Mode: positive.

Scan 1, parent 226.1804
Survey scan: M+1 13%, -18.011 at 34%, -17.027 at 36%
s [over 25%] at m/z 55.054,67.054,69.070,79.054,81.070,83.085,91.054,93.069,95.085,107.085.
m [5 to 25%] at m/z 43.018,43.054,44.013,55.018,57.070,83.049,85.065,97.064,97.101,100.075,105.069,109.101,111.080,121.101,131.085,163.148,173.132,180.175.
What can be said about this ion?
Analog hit: FA 13:1;O2 | [M+H-H2O]+ | delta -0.9840 | +HN -O. (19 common, 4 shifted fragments) That gives C13H24NO2+. Most simply O replaced by NH (such as acid to amide), position undetermined. The formula is firmer than the structure. tR 141 s. Energy setting: 35.
Peak formulas, by exact mass: 55.018 = C3H3O+; 55.054 = C4H7+; 57.070 = C4H9+; 67.054 = C5H7+; 69.070 = C5H9+; 79.054 = C6H7+; 81.070 = C6H9+; 83.049 = C5H7O+; 83.085 = C6H11+; 85.065 = C5H9O+; 93.069 = C7H9+; 95.085 = C7H11+; 97.064 = C6H9O+; 97.101 = C7H13+; 100.075 = C5H10NO+; 107.085 = C8H11+; 109.101 = C8H13+; 111.080 = C7H11O+; 121.101 = C9H13+; 163.148 = C12H19+ (loss of CH5NO2); 180.175 = C12H22N+ (loss of CH2O2)

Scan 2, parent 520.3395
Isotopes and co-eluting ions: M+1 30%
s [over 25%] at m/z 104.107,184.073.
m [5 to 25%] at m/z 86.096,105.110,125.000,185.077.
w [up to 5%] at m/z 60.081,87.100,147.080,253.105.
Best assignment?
Fragments are those of a lysophosphatidylcholine. Mass fits LPC 18:2, C26H50NO7P, as [M+H]+. The chain is known only by its carbons and double bonds. tR 141 s. Energy setting: 35.
Peak formulas, by exact mass: 60.081 = C3H10N+; 86.096 = C5H12N+; 104.107 = C5H14NO+; 125.000 = C2H6O4P+; 184.073 = C5H15NO4P+

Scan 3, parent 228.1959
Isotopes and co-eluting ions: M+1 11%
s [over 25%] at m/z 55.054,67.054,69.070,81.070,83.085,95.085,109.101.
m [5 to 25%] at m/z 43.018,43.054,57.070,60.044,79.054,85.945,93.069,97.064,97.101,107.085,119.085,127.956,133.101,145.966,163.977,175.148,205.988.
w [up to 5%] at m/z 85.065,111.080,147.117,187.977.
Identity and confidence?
Ion formula C13H26NO2+; adduct and structure open. tR 141 s. Energy setting: 35.
Peak formulas, by exact mass: 43.018 = C2H3O+; 43.054 = C3H7+; 55.054 = C4H7+; 57.070 = C4H9+; 60.044 = C2H6NO+; 67.054 = C5H7+; 69.070 = C5H9+; 79.054 = C6H7+; 81.070 = C6H9+; 83.085 = C6H11+; 85.065 = C5H9O+; 93.069 = C7H9+; 95.085 = C7H11+; 97.064 = C6H9O+; 97.101 = C7H13+; 107.085 = C8H11+; 109.101 = C8H13+; 111.080 = C7H11O+; 119.085 = C9H11+; 133.101 = C10H13+ (loss of C3H13NO2); 147.117 = C11H15+ (loss of C2H11NO2); 175.148 = C13H19+ (loss of 2 H2O + NH3)

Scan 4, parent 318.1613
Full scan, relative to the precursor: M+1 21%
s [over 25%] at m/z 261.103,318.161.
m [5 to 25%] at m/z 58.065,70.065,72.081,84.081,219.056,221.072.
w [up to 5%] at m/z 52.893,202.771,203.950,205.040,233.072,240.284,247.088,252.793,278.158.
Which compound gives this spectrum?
Ion formula C17H21FN3O2+; adduct and structure open. Class: Quinolines and derivatives. Possibly formed in the source. tR 142 s. Energy setting: 35.
Peak formulas, by exact mass: 58.065 = C3H8N+; 70.065 = C4H8N+; 72.081 = C4H10N+; 84.081 = C5H10N+; 205.040 = C10H6FN2O2+; 219.056 = C11H8FN2O2+ (loss of C6H13N); 221.072 = C11H10FN2O2+ (loss of C6H11N); 233.072 = C12H10FN2O2+ (loss of C5H11N); 261.103 = C14H14FN2O2+ (loss of C3H7N); 318.161 = C17H21FN3O2+ (precursor)

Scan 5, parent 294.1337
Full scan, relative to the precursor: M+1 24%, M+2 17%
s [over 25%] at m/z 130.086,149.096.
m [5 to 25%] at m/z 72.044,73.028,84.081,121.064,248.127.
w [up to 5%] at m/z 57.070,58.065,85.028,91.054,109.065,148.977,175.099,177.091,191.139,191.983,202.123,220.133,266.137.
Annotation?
Ion C15H20NO5+, likely [M+H]+ of C15H19NO5; structure open. tR 142 s. Energy setting: 35.
Peak formulas, by exact mass: 72.044 = C3H6NO+; 73.028 = C3H5O2+; 84.081 = C5H10N+; 121.064 = C8H9O+; 130.086 = C6H12NO2+; 149.096 = C10H13O+; 248.127 = C14H18NO3+ (loss of CH2O2)

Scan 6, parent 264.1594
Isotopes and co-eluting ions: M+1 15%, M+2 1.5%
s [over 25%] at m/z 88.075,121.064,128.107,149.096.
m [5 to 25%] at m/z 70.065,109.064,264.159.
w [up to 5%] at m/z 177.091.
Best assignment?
Ion formula C15H22NO3+; adduct and structure open. tR 142 s. Energy setting: 35.
Peak formulas, by exact mass: 70.065 = C4H8N+; 88.075 = C4H10NO+; 109.064 = C7H9O+; 121.064 = C8H9O+; 128.107 = C7H14NO+; 149.096 = C10H13O+; 264.159 = C15H22NO3+ (precursor)

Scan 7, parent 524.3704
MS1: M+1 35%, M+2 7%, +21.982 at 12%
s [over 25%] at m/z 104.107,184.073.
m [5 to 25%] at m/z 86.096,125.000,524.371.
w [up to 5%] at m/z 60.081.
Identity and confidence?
Level 3: LPC 18:0 | C26H54NO7P | [M+H]+. tR 142 s. Energy setting: 35.
Peak formulas, by exact mass: 60.081 = C3H10N+; 86.096 = C5H12N+; 104.107 = C5H14NO+; 125.000 = C2H6O4P+; 184.073 = C5H15NO4P+; 524.371 = C26H55NO7P+ (precursor)

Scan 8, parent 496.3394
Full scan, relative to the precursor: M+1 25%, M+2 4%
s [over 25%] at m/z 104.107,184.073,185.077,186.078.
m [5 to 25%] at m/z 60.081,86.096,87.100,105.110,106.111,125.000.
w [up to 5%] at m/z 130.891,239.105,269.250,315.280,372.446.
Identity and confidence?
Lipid: LPC 16:0 (C24H50NO7P, [M+H]+). tR 142 s. Energy setting: 35.
Peak formulas, by exact mass: 60.081 = C3H10N+; 86.096 = C5H12N+; 104.107 = C5H14NO+; 125.000 = C2H6O4P+; 184.073 = C5H15NO4P+

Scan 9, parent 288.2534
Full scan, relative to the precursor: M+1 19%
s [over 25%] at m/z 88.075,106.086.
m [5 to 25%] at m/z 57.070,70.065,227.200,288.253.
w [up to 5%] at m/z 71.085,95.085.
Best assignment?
Neutral formula C16H33NO3 ([M+H]+); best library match Lauryl diethanolamide, SMILES CCCCCCCCCCCC(=O)N(CCO)CCO. Branching and double-bond position are not determined by this spectrum. tR 142 s. Energy setting: 35.
Peak formulas, by exact mass: 57.070 = C4H9+; 70.065 = C4H8N+; 71.085 = C5H11+; 88.075 = C4H10NO+; 95.085 = C7H11+; 106.086 = C4H12NO2+; 227.200 = C14H27O2+ (loss of C2H7NO); 288.253 = C16H34NO3+ (precursor)

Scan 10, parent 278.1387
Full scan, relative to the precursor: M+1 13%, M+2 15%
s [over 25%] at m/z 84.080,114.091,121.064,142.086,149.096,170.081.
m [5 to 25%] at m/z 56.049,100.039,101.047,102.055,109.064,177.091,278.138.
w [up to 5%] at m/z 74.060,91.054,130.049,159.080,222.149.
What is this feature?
Ion formula C15H20NO4+; adduct and structure open. tR 143 s. Energy setting: 35.
Peak formulas, by exact mass: 56.049 = C3H6N+; 84.080 = C5H10N+; 100.039 = C4H6NO2+; 102.055 = C4H8NO2+; 109.064 = C7H9O+; 114.091 = C6H12NO+; 121.064 = C8H9O+; 142.086 = C7H12NO2+; 149.096 = C10H13O+; 159.080 = C11H11O+; 170.081 = C8H12NO3+; 177.091 = C11H13O2+; 278.138 = C15H20NO4+ (precursor)

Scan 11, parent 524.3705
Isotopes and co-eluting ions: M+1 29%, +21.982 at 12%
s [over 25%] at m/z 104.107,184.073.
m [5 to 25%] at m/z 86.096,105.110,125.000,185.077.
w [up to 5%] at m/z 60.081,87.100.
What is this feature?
Fragments are those of a lysophosphatidylcholine. Mass fits LPC 18:0, C26H54NO7P, as [M+H]+. The spectrum gives chain length, not branching or attachment site. tR 143 s. Energy setting: 35.
Peak formulas, by exact mass: 60.081 = C3H10N+; 86.096 = C5H12N+; 104.107 = C5H14NO+; 125.000 = C2H6O4P+; 184.073 = C5H15NO4P+

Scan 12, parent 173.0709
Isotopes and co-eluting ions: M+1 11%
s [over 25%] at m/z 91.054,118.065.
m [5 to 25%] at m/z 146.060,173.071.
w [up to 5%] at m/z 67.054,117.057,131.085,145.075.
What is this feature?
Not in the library, but it fragments like 4-Hydroxyquinazoline (O=c1nc[nH]c2ccccc12) offset by +26.0157 = +C2H2. 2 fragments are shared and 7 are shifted. Formula C10H8N2O, [M+H]+. The scaffold is a hypothesis. tR 143 s. Energy setting: 35.
Peak formulas, by exact mass: 91.054 = C7H7+ (loss of C3H2N2O); 118.065 = C8H8N+ (loss of C2HNO); 145.075 = C9H9N2+ (loss of CO); 146.060 = C9H8NO+ (loss of HCN); 173.071 = C10H9N2O+ (precursor)

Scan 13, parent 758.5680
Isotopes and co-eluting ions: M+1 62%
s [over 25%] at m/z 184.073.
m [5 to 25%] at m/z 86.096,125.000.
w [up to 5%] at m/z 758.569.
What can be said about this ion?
Lipid PC 34:2 (C42H80NO8P, [M+H]+); chains and positions are not fixed. tR 143 s. Energy setting: 35.
Peak formulas, by exact mass: 86.096 = C5H12N+; 125.000 = C2H6O4P+; 184.073 = C5H15NO4P+; 758.569 = C42H81NO8P+ (precursor)

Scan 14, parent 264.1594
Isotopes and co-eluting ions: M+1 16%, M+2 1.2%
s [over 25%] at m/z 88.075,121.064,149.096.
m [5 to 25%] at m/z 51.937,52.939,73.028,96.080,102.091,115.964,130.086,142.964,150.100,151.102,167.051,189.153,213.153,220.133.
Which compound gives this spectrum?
Ion C15H22NO3+, likely [M+H]+ of C15H21NO3; structure open. tR 143 s. Energy setting: 35.
Peak formulas, by exact mass: 73.028 = C3H5O2+; 88.075 = C4H10NO+; 96.080 = C6H10N+; 102.091 = C5H12NO+; 121.064 = C8H9O+; 130.086 = C6H12NO2+; 149.096 = C10H13O+; 220.133 = C13H18NO2+ (loss of C2H4O)

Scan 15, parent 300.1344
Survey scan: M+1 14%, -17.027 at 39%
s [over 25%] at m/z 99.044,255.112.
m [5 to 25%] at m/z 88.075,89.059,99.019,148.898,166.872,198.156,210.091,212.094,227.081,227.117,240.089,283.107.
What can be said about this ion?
Ion formula C16H18N3O3+; adduct and structure open. tR 144 s. Energy setting: 35.
Peak formulas, by exact mass: 88.075 = C4H10NO+; 99.019 = C3H3N2O2+; 99.044 = C5H7O2+; 210.091 = C14H12NO+ (loss of C2H6N2O2); 227.081 = C13H11N2O2+ (loss of C3H7NO); 227.117 = C14H15N2O+ (loss of C2H3NO2); 240.089 = C14H12N2O2+•; 255.112 = C15H15N2O2+ (loss of CH3NO); 283.107 = C16H15N2O3+ (loss of NH3)

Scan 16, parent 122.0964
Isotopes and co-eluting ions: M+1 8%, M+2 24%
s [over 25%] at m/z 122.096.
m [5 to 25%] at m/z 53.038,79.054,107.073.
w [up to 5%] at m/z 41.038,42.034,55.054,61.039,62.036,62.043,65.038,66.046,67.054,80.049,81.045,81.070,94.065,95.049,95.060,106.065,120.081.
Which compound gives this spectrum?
Ion C8H12N+, likely [M+H]+ of C8H11N; structure open. Class: Pyridines and derivatives. tR 144 s. Energy setting: 35.
Structure candidates for C8H11N [M+H]+, most likely first: 2,4,6-Trimethylpyridine, Cc1cc(C)nc(C)c1 (0.29); 2,3,6-trimethylpyridine, Cc1ccc(C)c(C)n1 (0.06); something else (0.65)
Peak formulas, by exact mass: 41.038 = C3H5+ (loss of C5H7N); 42.034 = C2H4N+ (loss of C6H8); 53.038 = C4H5+ (loss of C4H7N); 55.054 = C4H7+ (loss of C4H5N); 65.038 = C5H5+ (loss of C3H7N); 79.054 = C6H7+ (loss of C2H5N); 81.070 = C6H9+ (loss of C2H3N); 94.065 = C6H8N+ (loss of C2H4); 106.065 = C7H8N+ (loss of CH4); 107.073 = C7H9N+•; 122.096 = C8H12N+ (precursor)

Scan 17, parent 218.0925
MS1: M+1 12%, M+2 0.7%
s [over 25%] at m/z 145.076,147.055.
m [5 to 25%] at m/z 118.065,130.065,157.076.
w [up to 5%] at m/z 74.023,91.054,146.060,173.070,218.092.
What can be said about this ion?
Ion C11H12N3O2+, likely [M+H]+ of C11H11N3O2; structure open. tR 145 s. Energy setting: 35.
Peak formulas, by exact mass: 118.065 = C8H8N+; 130.065 = C9H8N+ (loss of C2H4N2O2); 145.076 = C9H9N2+ (loss of C2H3NO2); 146.060 = C9H8NO+ (loss of C2H4N2O); 147.055 = C8H7N2O+ (loss of C3H5NO); 157.076 = C10H9N2+ (loss of CH3NO2); 218.092 = C11H12N3O2+ (precursor)

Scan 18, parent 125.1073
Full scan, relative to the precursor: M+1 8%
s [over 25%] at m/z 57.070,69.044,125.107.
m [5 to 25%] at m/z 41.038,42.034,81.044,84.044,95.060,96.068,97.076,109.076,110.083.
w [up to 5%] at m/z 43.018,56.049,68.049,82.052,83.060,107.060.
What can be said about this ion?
Ion formula C7H13N2+; adduct and structure open. Class: Azoles. tR 145 s. Energy setting: 35.
Peak formulas, by exact mass: 41.038 = C3H5+ (loss of C4H8N2); 42.034 = C2H4N+ (loss of C5H9N); 56.049 = C3H6N+ (loss of C4H7N); 57.070 = C4H9+ (loss of C3H4N2); 69.044 = C3H5N2+ (loss of C4H8); 81.044 = C4H5N2+ (loss of C3H8); 95.060 = C5H7N2+ (loss of C2H6); 97.076 = C5H9N2+ (loss of C2H4); 109.076 = C6H9N2+ (loss of CH4); 125.107 = C7H13N2+ (precursor)

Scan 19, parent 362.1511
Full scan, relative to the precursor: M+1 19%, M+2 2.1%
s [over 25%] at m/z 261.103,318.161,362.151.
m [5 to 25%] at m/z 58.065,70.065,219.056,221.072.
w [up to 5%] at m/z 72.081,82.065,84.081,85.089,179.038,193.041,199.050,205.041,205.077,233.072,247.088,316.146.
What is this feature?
C18H20FN3O4, seen as [M+H]+. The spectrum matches Levofloxacin, CC1COc2c(N3CCN(C)CC3)c(F)cc3c(=O)c(C(=O)O)cn1c23 (MSI level 2). tR 145 s. Energy setting: 35.
Peak formulas, by exact mass: 58.065 = C3H8N+; 70.065 = C4H8N+; 72.081 = C4H10N+; 82.065 = C5H8N+; 84.081 = C5H10N+; 193.041 = C9H6FN2O2+; 205.041 = C10H6FN2O2+; 205.077 = C11H10FN2O+; 219.056 = C11H8FN2O2+; 221.072 = C11H10FN2O2+; 233.072 = C12H10FN2O2+; 247.088 = C13H12FN2O2+; 261.103 = C14H14FN2O2+; 318.161 = C17H21FN3O2+ (loss of CO2); 362.151 = C18H21FN3O4+ (precursor)

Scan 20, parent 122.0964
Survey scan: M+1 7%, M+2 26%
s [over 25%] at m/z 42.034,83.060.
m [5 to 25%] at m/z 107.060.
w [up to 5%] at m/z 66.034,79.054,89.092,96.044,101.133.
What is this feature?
Ion C8H12N+, likely [M+H]+ of C8H11N; structure open. tR 146 s. Energy setting: 35.
Structure candidates for C8H11N [M+H]+, most likely first: Phenethylamine, NCCc1ccccc1 (0.09); 2,6-Xylidine, Cc1cccc(C)c1N (0.04); something else (0.87)
Peak formulas, by exact mass: 42.034 = C2H4N+ (loss of C6H8); 66.034 = C4H4N+ (loss of C4H8)

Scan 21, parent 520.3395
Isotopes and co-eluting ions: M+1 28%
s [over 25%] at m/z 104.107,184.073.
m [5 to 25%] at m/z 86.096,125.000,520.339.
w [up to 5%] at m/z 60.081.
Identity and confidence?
Level 3: LPC 18:2 | C26H50NO7P | [M+H]+. The chain is known only by its carbons and double bonds. tR 146 s. Energy setting: 35.
Peak formulas, by exact mass: 60.081 = C3H10N+; 86.096 = C5H12N+; 104.107 = C5H14NO+; 125.000 = C2H6O4P+; 184.073 = C5H15NO4P+; 520.339 = C26H51NO7P+ (precursor)

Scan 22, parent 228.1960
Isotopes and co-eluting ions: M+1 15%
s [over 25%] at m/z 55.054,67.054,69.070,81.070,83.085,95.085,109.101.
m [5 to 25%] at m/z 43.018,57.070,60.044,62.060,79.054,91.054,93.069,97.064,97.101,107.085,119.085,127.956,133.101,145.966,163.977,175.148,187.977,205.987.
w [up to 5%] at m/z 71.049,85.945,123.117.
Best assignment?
Ion formula C13H26NO2+; adduct and structure open. tR 146 s. Energy setting: 35.
Peak formulas, by exact mass: 43.018 = C2H3O+; 55.054 = C4H7+; 57.070 = C4H9+; 60.044 = C2H6NO+; 62.060 = C2H8NO+; 67.054 = C5H7+; 69.070 = C5H9+; 71.049 = C4H7O+; 79.054 = C6H7+; 81.070 = C6H9+; 83.085 = C6H11+; 91.054 = C7H7+; 93.069 = C7H9+; 95.085 = C7H11+; 97.064 = C6H9O+; 97.101 = C7H13+; 107.085 = C8H11+; 109.101 = C8H13+; 119.085 = C9H11+; 133.101 = C10H13+ (loss of C3H13NO2); 175.148 = C13H19+ (loss of 2 H2O + NH3)

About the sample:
Species: Homo sapiens
MS platform: Thermo Orbitrap Fusion Lumos Tribrid
Study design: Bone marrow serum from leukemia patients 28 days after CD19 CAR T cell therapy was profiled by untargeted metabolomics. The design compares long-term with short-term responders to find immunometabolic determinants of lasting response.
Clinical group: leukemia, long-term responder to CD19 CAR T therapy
Time: day 28 after CAR T infusion
Method: HILIC positive
Material: bone marrow serum
Treatment: CD19 CAR T cell therapy
Title: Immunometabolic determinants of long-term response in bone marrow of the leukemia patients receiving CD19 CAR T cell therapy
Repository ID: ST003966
